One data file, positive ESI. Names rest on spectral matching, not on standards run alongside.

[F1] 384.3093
81.0705:49 (C6H9+)
83.0861:26 (C6H11+)
95.0860:50 (C7H11+)
100.0397:47 (C4H6NO2+)
109.1015:32 (C8H13+)
266.2843:21 (C18H36N+)
330.2793:21 (C22H36NO+ (loss of 3 H2O))
343.2241:22
348.2897:100 (C22H38NO2+ (loss of 2 H2O))
366.3012:42 (C22H40NO3+ (loss of H2O))
What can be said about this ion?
Composition C22H42NO4+; not identified further. Class: Fatty Acyls. Estimated probability 0.99. It comes off at 12.2 min.

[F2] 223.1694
79.0548:33 (C6H7+)
81.0705:67 (C6H9+)
83.0861:35 (C6H11+)
95.0860:100 (C7H11+)
105.0703:27 (C8H9+)
107.0859:30 (C8H11+)
109.1015:61 (C8H13+)
119.0857:30 (C9H11+)
169.0857:27
179.1063:50 (C11H15O2+ (loss of C3H8))
Identity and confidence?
Composition C14H23O2+; not identified further. Estimated probability 1.00. It comes off at 12.1 min.
Possible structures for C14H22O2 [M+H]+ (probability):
  2,5-Di-tert-butylhydroquinone, CC(C)(C)c1cc(O)c(C(C)(C)C)cc1O: 0.40
  2,6-Di-tert-butylhydroquinone, CC(C)(C)c1cc(O)cc(C(C)(C)C)c1O: 0.05
  3,5,7-trimethyladamantane-1-carboxylic acid, CC12CC3(C)CC(C)(C1)CC(C(=O)O)(C2)C3: 0.04
  other: 0.51

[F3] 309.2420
95.0860:7 (C7H11+)
109.1015:19 (C8H13+)
125.0963:5 (C8H13O+)
137.0961:6 (C9H13O+)
139.0753:11 (C8H11O2+)
149.1325:12 (C11H17+)
151.1481:10 (C11H19+)
167.1430:8 (C11H19O+)
195.1380:100 (C12H19O2+)
255.1589:26
Which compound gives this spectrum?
Composition C19H33O3+; not identified further. Estimated probability 0.93. It comes off at 12.5 min.

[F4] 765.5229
81.0705:4
93.0703:2
95.0861:3
109.1015:2
120.9663:7
164.0083:7
294.2402:27 (C16H33NNaO2+)
394.2565:100 (C20H37NNaO5+)
624.5045:2
722.4724:2
Identity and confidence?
Likely formula C20H37NO5 ([2M+Na]+, ion C40H74N2NaO10+). This ion alone may not settle the call. Estimated probability 0.91. It comes off at 11.6 min.

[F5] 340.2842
71.0862:4 (C5H11+)
72.0450:7 (C3H6NO+)
83.0860:16 (C6H11+)
95.0859:3
97.1016:13 (C7H13+)
100.0396:40 (C4H6NO2+)
111.1170:5 (C8H15+)
240.2683:12 (C16H34N+)
322.2737:100 (C20H36NO2+ (loss of H2O))
340.2844:26 (C20H38NO3+ (precursor))
What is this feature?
Likely formula C20H37NO3 ([M+H]+, ion C20H38NO3+). Class: Fatty Acyls. Estimated probability 0.89. It comes off at 11.6 min.
Possible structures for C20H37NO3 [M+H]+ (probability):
  CCCCCCC=CCCCCCCCCNC(=O)CCC(=O)O (in silico): 0.20
  other: 0.80

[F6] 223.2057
79.0548:18 (C6H7+)
81.0704:77 (C6H9+)
83.0861:19 (C6H11+)
93.0704:36 (C7H9+)
95.0860:100 (C7H11+)
107.0859:43 (C8H11+)
109.1015:46 (C8H13+)
121.1014:30 (C9H13+)
135.1168:17 (C10H15+ (loss of C5H12O))
223.2038:25 (C15H27O+ (precursor))
Annotation?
Composition C15H27O+; not identified further. Estimated probability 1.00. It comes off at 12.2 min.
Possible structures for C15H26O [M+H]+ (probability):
  nerolidol, C=CC(C)(O)CCC=C(C)CCC=C(C)C: 0.11
  Bisabolol, CC(C)=CCCC(C)(O)C1CC=C(C)CC1: 0.09
  other: 0.80

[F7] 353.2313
79.0548:45 (C6H7+)
81.0705:89 (C6H9+)
93.0703:66 (C7H9+)
95.0859:79 (C7H11+)
107.0858:50 (C8H11+)
109.1015:34 (C8H13+)
119.0493:100 (C8H7O+)
121.1013:41 (C9H13+)
243.2106:45 (C18H27+)
261.2211:87 (C18H29O+ (loss of C2H4O4))
Best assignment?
Best ion formula, uncertain: C20H33O5+. Estimated probability 0.64. It comes off at 11.8 min.

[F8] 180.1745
79.0548:2 (C6H7+)
93.0704:13 (C7H9+ (loss of C5H13N))
96.0813:23 (C6H10N+ (loss of C6H12))
107.0859:5 (C8H11+ (loss of C4H11N))
109.0889:6
110.0968:41 (C7H12N+ (loss of C5H10))
121.1014:5 (C9H13+ (loss of C3H9N))
138.1276:2 (C9H16N+ (loss of C3H6))
163.1480:3 (C12H19+ (loss of NH3))
180.1747:100 (C12H22N+ (precursor))
What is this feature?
Likely formula C12H21N ([M+H]+, ion C12H22N+). Estimated probability 0.80. It comes off at 11.6 min.

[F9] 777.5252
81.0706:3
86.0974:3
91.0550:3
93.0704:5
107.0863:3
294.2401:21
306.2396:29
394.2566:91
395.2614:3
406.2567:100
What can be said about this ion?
No annotation. It comes off at 11.5 min.

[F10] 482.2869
71.0862:8 (C5H11+)
81.0705:15 (C6H9+)
83.0861:7 (C6H11+)
85.1017:6 (C6H13+)
95.0860:20 (C7H11+)
97.1017:7 (C7H13+)
109.1015:9 (C8H13+)
111.1171:6 (C8H15+)
123.1170:6 (C9H15+)
341.2685:100 (C20H37O4+)
Annotation?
Composition C22H45NO8P+; not identified further. Class: Glycerophospholipids. Estimated probability 1.00. It comes off at 12.4 min.

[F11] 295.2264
79.0548:58 (C6H7+)
81.0705:100 (C6H9+)
93.0704:63 (C7H9+)
95.0860:76 (C7H11+)
97.1016:50 (C7H13+)
99.0809:50 (C6H11O+)
107.0859:58 (C8H11+)
109.1015:81 (C8H13+)
125.0963:50 (C8H13O+)
279.2313:72
What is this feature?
Tentative: FA 18:3;O (C18H30O3, [M+H]+). Compound class: fatty acid. It comes off at 11.6 min.

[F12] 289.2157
81.0704:31 (C6H9+)
91.0547:31 (C7H7+)
105.0702:55 (C8H9+)
119.0857:55 (C9H11+)
133.1012:38 (C10H13+)
145.1011:35 (C11H13+)
147.1168:39 (C11H15+)
159.1168:32 (C12H15+)
271.2054:41 (C19H27O+ (loss of H2O))
289.2161:100 (C19H29O2+ (precursor))
What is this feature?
Composition C19H29O2+; not identified further. Estimated probability 1.00. It comes off at 11.7 min.

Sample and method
Source: Streptomyces clavuligerus
MS platform: Q Exactive
Sample metadata: extract: methanol; genotype: nocE overexpression
Study: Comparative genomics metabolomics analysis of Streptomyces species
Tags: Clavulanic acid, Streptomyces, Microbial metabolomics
